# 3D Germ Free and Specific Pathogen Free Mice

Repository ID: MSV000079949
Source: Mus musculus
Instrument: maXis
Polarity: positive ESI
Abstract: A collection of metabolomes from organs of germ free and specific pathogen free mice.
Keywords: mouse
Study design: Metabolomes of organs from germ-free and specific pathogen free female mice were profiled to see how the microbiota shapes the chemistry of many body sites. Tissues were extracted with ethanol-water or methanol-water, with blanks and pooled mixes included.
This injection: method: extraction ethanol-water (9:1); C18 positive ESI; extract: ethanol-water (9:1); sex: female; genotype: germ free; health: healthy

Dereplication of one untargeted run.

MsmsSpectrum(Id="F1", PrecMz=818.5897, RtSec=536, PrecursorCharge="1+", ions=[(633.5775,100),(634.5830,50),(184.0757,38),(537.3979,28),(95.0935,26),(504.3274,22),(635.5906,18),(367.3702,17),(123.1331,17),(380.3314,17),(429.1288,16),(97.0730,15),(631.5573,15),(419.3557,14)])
[M+H]+ of PS 38:1, C44H84NO10P (rule-based lipid annotation).
Peak formulas, by exact mass: 504.3274 C22H51NO9P+ | 419.3557 C30H45N+• | 380.3314 C27H42N+

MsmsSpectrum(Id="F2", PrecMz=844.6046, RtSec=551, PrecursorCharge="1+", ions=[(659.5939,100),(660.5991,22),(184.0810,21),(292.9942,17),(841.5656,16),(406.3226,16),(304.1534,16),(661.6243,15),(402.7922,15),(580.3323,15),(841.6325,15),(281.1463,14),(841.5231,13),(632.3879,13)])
Fragments are those of a phosphatidylserine. Mass fits PS 40:2, C46H86NO10P, as [M+H]+.
Peak formulas, by exact mass: 659.5939 C43H79O4+ | 184.0810 C5H14NO6+

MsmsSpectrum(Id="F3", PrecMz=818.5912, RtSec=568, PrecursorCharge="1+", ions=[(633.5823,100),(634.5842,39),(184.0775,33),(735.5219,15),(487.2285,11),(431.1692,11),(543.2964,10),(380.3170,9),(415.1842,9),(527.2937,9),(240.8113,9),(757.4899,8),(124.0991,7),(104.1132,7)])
Fragments are those of a phosphatidylserine. Mass fits PS 38:1, C44H84NO10P, as [M+H]+. Sum composition; the individual chains are not resolved.
Peak formulas, by exact mass: 735.5219 C42H74NO7P+• | 633.5823 C41H77O4+ | 380.3170 C23H42NO3+

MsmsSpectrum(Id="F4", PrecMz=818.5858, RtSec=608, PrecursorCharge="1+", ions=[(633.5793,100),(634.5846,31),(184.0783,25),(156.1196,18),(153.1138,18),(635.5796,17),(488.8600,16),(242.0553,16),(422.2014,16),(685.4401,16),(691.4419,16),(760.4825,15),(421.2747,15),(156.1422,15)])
[M+H]+ of PS 38:1, C44H84NO10P (rule-based lipid annotation).
Peak formulas, by exact mass: 691.4419 C35H66NO10P+• | 633.5793 C41H77O4+ | 421.2747 C28H37O3+

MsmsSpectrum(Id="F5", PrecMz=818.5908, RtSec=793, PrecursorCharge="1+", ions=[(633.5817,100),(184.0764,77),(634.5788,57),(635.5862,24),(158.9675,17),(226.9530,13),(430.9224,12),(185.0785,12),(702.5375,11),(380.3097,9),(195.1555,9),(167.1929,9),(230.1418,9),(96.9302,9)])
Level 3: PS 38:1 | C44H84NO10P | [M+H]+.
Peak formulas, by exact mass: 702.5375 C43H75O5P+• | 634.5788 C40H76NO4+ | 633.5817 C41H77O4+ | 184.0764 C12H10NO+
